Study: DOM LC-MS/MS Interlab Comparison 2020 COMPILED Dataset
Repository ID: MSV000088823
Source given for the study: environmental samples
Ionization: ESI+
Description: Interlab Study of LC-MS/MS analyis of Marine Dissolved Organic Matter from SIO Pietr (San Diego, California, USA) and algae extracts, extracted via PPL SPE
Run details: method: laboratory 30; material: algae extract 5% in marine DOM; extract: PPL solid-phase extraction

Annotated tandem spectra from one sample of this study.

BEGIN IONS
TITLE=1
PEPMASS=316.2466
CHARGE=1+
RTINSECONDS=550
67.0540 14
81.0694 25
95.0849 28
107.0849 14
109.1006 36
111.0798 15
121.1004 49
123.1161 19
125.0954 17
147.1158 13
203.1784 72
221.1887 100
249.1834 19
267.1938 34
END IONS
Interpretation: Composition C17H34NO4+; not identified further. (p = 1.00).
Peak assignments: m/z 67.0540 C5H7+ | m/z 81.0694 C6H9+ | m/z 95.0849 C7H11+ | m/z 107.0849 C8H11+ | m/z 109.1006 C8H13+ | m/z 111.0798 C7H11O+ | m/z 121.1004 C9H13+ | m/z 123.1161 C9H15+ | m/z 125.0954 C8H13O+ | m/z 147.1158 C11H15+ | m/z 203.1784 C15H23+ | m/z 221.1887 C15H25O+ | m/z 249.1834 C16H25O2+ | m/z 267.1938 C16H27O3+

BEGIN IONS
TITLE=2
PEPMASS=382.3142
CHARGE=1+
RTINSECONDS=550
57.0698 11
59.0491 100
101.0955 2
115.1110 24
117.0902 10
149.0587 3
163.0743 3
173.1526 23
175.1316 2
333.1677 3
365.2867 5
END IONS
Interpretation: C19H44NO6+; most likely C19H40O6 as [M+NH4]+. No structure assigned. Class: Organooxygen compounds. (p = 0.98).
Candidates for C19H40O6 [M+NH4]+, with the chance of each: 0.21 5,8,11,14-tetramethyl-4,7,10,13,16-pentaoxaicosan-2-ol, CCCCOCC(C)OCC(C)OCC(C)OCC(C)OCC(C)O | 0.10 CCCCOC(C)COC(C)COC(C)COC(C)COC(C)CO | 0.06 CC(C)COC(C)COC(C)COC(C)COC(C)COC(C)CO | 0.63 not listed
Peak assignments: m/z 57.0698 C4H9+ | m/z 59.0491 C3H7O+ | m/z 115.1110 C7H15O+ | m/z 117.0902 C6H13O2+ | m/z 173.1526 C10H21O2+

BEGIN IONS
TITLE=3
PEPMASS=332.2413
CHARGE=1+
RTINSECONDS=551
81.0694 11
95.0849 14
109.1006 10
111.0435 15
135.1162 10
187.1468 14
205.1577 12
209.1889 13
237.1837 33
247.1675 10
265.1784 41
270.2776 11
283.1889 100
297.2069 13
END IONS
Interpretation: C17H34NO5+; most likely C17H30O5 as [M+NH4]+. No structure assigned. (p = 0.97).
Peak assignments: m/z 81.0694 C6H9+ | m/z 95.0849 C7H11+ | m/z 109.1006 C8H13+ | m/z 111.0435 C6H7O2+ | m/z 135.1162 C10H15+ | m/z 187.1468 C14H19+ | m/z 205.1577 C14H21O+ | m/z 209.1889 C14H25O+ | m/z 237.1837 C15H25O2+ | m/z 247.1675 C16H23O2+ | m/z 265.1784 C16H25O3+ | m/z 283.1889 C16H27O4+

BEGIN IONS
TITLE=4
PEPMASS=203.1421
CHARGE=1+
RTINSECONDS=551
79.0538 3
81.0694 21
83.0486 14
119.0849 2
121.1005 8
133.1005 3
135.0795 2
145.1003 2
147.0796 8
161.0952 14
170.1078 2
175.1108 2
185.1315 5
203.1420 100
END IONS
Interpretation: Composition C14H19O+; not identified further. (p = 1.00).
Peak assignments: m/z 79.0538 C6H7+ | m/z 81.0694 C6H9+ | m/z 83.0486 C5H7O+ | m/z 119.0849 C9H11+ | m/z 121.1005 C9H13+ | m/z 133.1005 C10H13+ | m/z 135.0795 C9H11O+ | m/z 145.1003 C11H13+ | m/z 147.0796 C10H11O+ | m/z 161.0952 C11H13O+ | m/z 175.1108 C12H15O+ | m/z 185.1315 C14H17+ | m/z 203.1420 C14H19O+ (precursor)

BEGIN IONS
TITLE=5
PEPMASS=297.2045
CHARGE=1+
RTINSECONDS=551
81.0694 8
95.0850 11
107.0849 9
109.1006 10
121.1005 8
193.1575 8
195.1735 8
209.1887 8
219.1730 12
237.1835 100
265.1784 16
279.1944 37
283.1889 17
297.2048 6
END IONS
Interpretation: Composition C17H29O4+; not identified further. (p = 0.97).
Peak assignments: m/z 81.0694 C6H9+ | m/z 95.0850 C7H11+ | m/z 107.0849 C8H11+ | m/z 109.1006 C8H13+ | m/z 121.1005 C9H13+ | m/z 193.1575 C13H21O+ | m/z 195.1735 C13H23O+ | m/z 209.1887 C14H25O+ | m/z 219.1730 C15H23O+ | m/z 237.1835 C15H25O2+ | m/z 265.1784 C16H25O3+ | m/z 279.1944 C17H27O3+ | m/z 283.1889 C16H27O4+ | m/z 297.2048 C17H29O4+ (precursor)

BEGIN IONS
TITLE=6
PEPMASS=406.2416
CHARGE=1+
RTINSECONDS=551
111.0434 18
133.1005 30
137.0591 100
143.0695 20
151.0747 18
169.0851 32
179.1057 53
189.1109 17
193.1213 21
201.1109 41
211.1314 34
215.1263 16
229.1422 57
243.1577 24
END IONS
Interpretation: C19H36NO8+; most likely C19H32O8 as [M+NH4]+. No structure assigned. (p = 0.90).
Peak assignments: m/z 111.0434 C6H7O2+ | m/z 133.1005 C10H13+ | m/z 137.0591 C8H9O2+ | m/z 143.0695 C7H11O3+ | m/z 151.0747 C9H11O2+ | m/z 169.0851 C9H13O3+ | m/z 179.1057 C11H15O2+ | m/z 189.1109 C9H17O4+ | m/z 193.1213 C12H17O2+ | m/z 201.1109 C10H17O4+ | m/z 211.1314 C12H19O3+ | m/z 215.1263 C11H19O4+ | m/z 229.1422 C12H21O4+ | m/z 243.1577 C13H23O4+

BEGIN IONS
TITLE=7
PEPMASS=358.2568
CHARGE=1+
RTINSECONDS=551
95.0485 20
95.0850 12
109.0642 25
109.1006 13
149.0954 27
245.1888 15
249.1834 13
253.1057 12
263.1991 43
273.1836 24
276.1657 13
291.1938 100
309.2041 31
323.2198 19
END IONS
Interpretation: Composition C19H36NO5+; not identified further. (p = 1.00).
Peak assignments: m/z 95.0485 C6H7O+ | m/z 95.0850 C7H11+ | m/z 109.0642 C7H9O+ | m/z 109.1006 C8H13+ | m/z 149.0954 C10H13O+ | m/z 245.1888 C17H25O+ | m/z 249.1834 C16H25O2+ | m/z 263.1991 C17H27O2+ | m/z 273.1836 C18H25O2+ | m/z 291.1938 C18H27O3+ | m/z 309.2041 C18H29O4+ | m/z 323.2198 C19H31O4+

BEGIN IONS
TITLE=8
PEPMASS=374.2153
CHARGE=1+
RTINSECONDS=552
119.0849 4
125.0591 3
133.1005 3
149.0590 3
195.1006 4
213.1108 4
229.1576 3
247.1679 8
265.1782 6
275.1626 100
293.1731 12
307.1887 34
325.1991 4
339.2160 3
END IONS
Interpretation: Composition C18H32NO7+; not identified further. (p = 0.91).
Peak assignments: m/z 247.1679 C16H23O2+ | m/z 265.1782 C16H25O3+ | m/z 275.1626 C17H23O3+ | m/z 293.1731 C17H25O4+

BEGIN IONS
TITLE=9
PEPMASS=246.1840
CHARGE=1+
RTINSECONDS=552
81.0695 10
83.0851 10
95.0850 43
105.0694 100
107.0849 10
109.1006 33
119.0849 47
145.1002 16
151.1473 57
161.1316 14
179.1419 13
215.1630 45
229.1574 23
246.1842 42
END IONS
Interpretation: Best ion formula, uncertain: C16H24NO+. (p = 0.86).
Peak assignments: m/z 81.0695 C6H9+ | m/z 83.0851 C6H11+ | m/z 95.0850 C7H11+ | m/z 105.0694 C8H9+ | m/z 107.0849 C8H11+ | m/z 109.1006 C8H13+ | m/z 119.0849 C9H11+ | m/z 145.1002 C11H13+ | m/z 151.1473 C11H19+ | m/z 161.1316 C12H17+ | m/z 179.1419 C12H19O+ | m/z 229.1574 C16H21O+ | m/z 246.1842 C16H24NO+ (precursor)

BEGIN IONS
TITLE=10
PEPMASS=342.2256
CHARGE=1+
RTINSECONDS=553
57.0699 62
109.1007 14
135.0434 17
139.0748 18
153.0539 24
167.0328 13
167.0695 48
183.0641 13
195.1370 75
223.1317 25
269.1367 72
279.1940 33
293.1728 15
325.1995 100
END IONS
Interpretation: C18H32NO5+; most likely C18H28O5 as [M+NH4]+. No structure assigned. (p = 0.94).
Peak assignments: m/z 57.0699 C4H9+ | m/z 109.1007 C8H13+ | m/z 135.0434 C8H7O2+ | m/z 139.0748 C8H11O2+ | m/z 153.0539 C8H9O3+ | m/z 167.0328 C8H7O4+ | m/z 167.0695 C9H11O3+ | m/z 183.0641 C9H11O4+ | m/z 195.1370 C12H19O2+ | m/z 223.1317 C13H19O3+ | m/z 269.1367 C14H21O5+ | m/z 279.1940 C17H27O3+ | m/z 293.1728 C17H25O4+ | m/z 325.1995 C18H29O5+

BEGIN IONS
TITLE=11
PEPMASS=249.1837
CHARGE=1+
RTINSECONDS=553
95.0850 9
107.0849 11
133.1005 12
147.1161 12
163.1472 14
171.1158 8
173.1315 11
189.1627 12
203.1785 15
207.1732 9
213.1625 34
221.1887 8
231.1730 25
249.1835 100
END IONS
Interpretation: Composition C16H25O2+; not identified further. (p = 1.00).
Peak assignments: m/z 95.0850 C7H11+ | m/z 107.0849 C8H11+ | m/z 133.1005 C10H13+ | m/z 147.1161 C11H15+ | m/z 163.1472 C12H19+ | m/z 171.1158 C13H15+ | m/z 173.1315 C13H17+ | m/z 189.1627 C14H21+ | m/z 203.1785 C15H23+ | m/z 207.1732 C14H23O+ | m/z 213.1625 C16H21+ | m/z 221.1887 C15H25O+ | m/z 231.1730 C16H23O+ | m/z 249.1835 C16H25O2+ (precursor)

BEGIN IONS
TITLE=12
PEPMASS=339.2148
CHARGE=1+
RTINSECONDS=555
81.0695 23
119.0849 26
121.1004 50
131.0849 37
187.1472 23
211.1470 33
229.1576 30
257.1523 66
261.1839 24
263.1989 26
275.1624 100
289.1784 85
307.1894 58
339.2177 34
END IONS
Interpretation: Composition C19H31O5+; not identified further. (p = 1.00).
Peak assignments: m/z 81.0695 C6H9+ | m/z 119.0849 C9H11+ | m/z 121.1004 C9H13+ | m/z 131.0849 C10H11+ | m/z 187.1472 C14H19+ | m/z 211.1470 C16H19+ | m/z 229.1576 C16H21O+ | m/z 257.1523 C17H21O2+ | m/z 261.1839 C17H25O2+ | m/z 263.1989 C17H27O2+ | m/z 275.1624 C17H23O3+ | m/z 289.1784 C18H25O3+ | m/z 307.1894 C18H27O4+ | m/z 339.2177 C19H31O5+ (precursor)

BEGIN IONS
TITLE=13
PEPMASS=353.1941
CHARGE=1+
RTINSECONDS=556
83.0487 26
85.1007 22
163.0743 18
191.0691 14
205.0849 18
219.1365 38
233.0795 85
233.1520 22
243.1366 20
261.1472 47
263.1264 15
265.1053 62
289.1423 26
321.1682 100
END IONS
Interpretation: C19H29O6+; most likely C19H28O6 as [M+H]+. No structure assigned. (p = 0.92).
Peak assignments: m/z 83.0487 C5H7O+ | m/z 85.1007 C6H13+ | m/z 163.0743 C10H11O2+ | m/z 191.0691 C11H11O3+ | m/z 205.0849 C12H13O3+ | m/z 219.1365 C14H19O2+ | m/z 233.1520 C15H21O2+ | m/z 243.1366 C16H19O2+ | m/z 261.1472 C16H21O3+ | m/z 263.1264 C15H19O4+ | m/z 265.1053 C14H17O5+ | m/z 289.1423 C17H21O4+ | m/z 321.1682 C18H25O5+

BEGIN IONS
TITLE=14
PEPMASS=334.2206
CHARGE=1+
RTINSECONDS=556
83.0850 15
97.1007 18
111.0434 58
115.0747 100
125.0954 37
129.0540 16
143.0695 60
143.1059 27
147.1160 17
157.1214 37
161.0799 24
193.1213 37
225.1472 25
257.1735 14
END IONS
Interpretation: C16H32NO6+; most likely C16H28O6 as [M+NH4]+. No structure assigned. (p = 0.95).
Peak assignments: m/z 83.0850 C6H11+ | m/z 97.1007 C7H13+ | m/z 111.0434 C6H7O2+ | m/z 115.0747 C6H11O2+ | m/z 125.0954 C8H13O+ | m/z 129.0540 C6H9O3+ | m/z 143.0695 C7H11O3+ | m/z 143.1059 C8H15O2+ | m/z 147.1160 C11H15+ | m/z 157.1214 C9H17O2+ | m/z 161.0799 C7H13O4+ | m/z 225.1472 C13H21O3+ | m/z 257.1735 C14H25O4+

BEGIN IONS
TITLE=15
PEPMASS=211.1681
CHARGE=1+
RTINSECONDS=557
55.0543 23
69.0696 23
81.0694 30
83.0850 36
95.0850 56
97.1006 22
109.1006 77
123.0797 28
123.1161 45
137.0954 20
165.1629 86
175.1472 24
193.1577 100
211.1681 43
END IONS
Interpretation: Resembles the [M+H-H2O]+ spectrum of 2-(6-hydroxy-6-methyloctyl)-2H-furan-5-one (CCC(C)(O)CCCCCC1C=CC(=O)O1, m/z 209.1536); the precursor differs by +H2. That gives C13H23O2+. Probably two more hydrogens (a reduced form); the site is not known. Treat the relationship as a lead only.
Peak assignments: m/z 55.0543 C4H7+ | m/z 69.0696 C5H9+ | m/z 81.0694 C6H9+ | m/z 83.0850 C6H11+ | m/z 95.0850 C7H11+ | m/z 97.1006 C7H13+ | m/z 109.1006 C8H13+ | m/z 123.0797 C8H11O+ | m/z 123.1161 C9H15+ | m/z 137.0954 C9H13O+ | m/z 165.1629 C12H21+ | m/z 175.1472 C13H19+ | m/z 193.1577 C13H21O+ | m/z 211.1681 C13H23O2+ (precursor)

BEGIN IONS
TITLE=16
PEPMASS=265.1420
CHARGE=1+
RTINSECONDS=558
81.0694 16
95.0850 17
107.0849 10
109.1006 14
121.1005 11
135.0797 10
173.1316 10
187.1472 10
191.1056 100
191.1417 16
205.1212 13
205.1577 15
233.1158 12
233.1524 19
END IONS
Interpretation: Composition C15H21O4+; not identified further. (p = 1.00).
Peak assignments: m/z 81.0694 C6H9+ | m/z 95.0850 C7H11+ | m/z 107.0849 C8H11+ | m/z 109.1006 C8H13+ | m/z 121.1005 C9H13+ | m/z 135.0797 C9H11O+ | m/z 173.1316 C13H17+ | m/z 187.1472 C14H19+ | m/z 191.1056 C12H15O2+ | m/z 191.1417 C13H19O+ | m/z 205.1212 C13H17O2+ | m/z 233.1158 C14H17O3+

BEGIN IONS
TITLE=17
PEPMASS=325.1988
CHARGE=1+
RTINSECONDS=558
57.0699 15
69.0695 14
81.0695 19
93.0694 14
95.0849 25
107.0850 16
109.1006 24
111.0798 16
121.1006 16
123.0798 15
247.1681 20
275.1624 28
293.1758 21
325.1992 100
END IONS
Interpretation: Composition C18H29O5+; not identified further. (p = 0.99).
Peak assignments: m/z 57.0699 C4H9+ | m/z 69.0695 C5H9+ | m/z 81.0695 C6H9+ | m/z 93.0694 C7H9+ | m/z 95.0849 C7H11+ | m/z 107.0850 C8H11+ | m/z 109.1006 C8H13+ | m/z 111.0798 C7H11O+ | m/z 121.1006 C9H13+ | m/z 123.0798 C8H11O+ | m/z 247.1681 C16H23O2+ | m/z 275.1624 C17H23O3+ | m/z 325.1992 C18H29O5+ (precursor)

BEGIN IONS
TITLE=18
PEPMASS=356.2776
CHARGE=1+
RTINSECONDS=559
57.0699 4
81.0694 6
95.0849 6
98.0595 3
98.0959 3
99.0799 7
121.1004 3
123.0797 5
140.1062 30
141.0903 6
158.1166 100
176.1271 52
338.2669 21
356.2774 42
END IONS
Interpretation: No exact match. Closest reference: a known compound, CC(C)CC1NC(=O)CCCCCCCC(C)OC(=O)CC1O ([M+H]+ 328.2482), shifted by +28.0313 (+C2H4). Formula C20H37NO4, [M+H]+. The scaffold is a hypothesis.
Peak assignments: m/z 123.0797 C8H11O+ | m/z 140.1062 C8H14NO+ | m/z 158.1166 C8H16NO2+ | m/z 176.1271 C8H18NO3+ | m/z 338.2669 C20H36NO3+ | m/z 356.2774 C20H38NO4+ (precursor)

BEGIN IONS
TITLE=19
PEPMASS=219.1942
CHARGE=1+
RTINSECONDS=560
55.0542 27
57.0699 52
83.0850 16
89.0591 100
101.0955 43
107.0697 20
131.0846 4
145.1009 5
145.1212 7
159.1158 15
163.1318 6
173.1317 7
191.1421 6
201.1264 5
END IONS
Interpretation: Composition C12H27O3+; not identified further. Class: Organooxygen compounds. (p = 1.00).
Peak assignments: m/z 55.0542 C4H7+ | m/z 57.0699 C4H9+ | m/z 83.0850 C6H11+ | m/z 101.0955 C6H13O+ | m/z 107.0697 C4H11O3+ | m/z 145.1212 C8H17O2+ | m/z 163.1318 C8H19O3+

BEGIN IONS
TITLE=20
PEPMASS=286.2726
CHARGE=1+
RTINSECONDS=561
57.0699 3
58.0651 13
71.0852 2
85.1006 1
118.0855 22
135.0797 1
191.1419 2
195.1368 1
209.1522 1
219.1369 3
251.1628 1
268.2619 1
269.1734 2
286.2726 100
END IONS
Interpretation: Composition C17H36NO2+; not identified further. (p = 1.00).
Candidates for C17H36NO2 [M]+, with the chance of each: 0.37 2-carboxyethyl-dodecyl-dimethylazanium, CCCCCCCCCCCC[N+](C)(C)CCC(=O)O | 0.63 not listed
Peak assignments: m/z 57.0699 C4H9+ | m/z 58.0651 C3H8N+ | m/z 71.0852 C5H11+ | m/z 85.1006 C6H13+ | m/z 118.0855 C5H12NO2+ | m/z 268.2619 C17H34NO+ | m/z 286.2726 C17H36NO2+ (precursor)
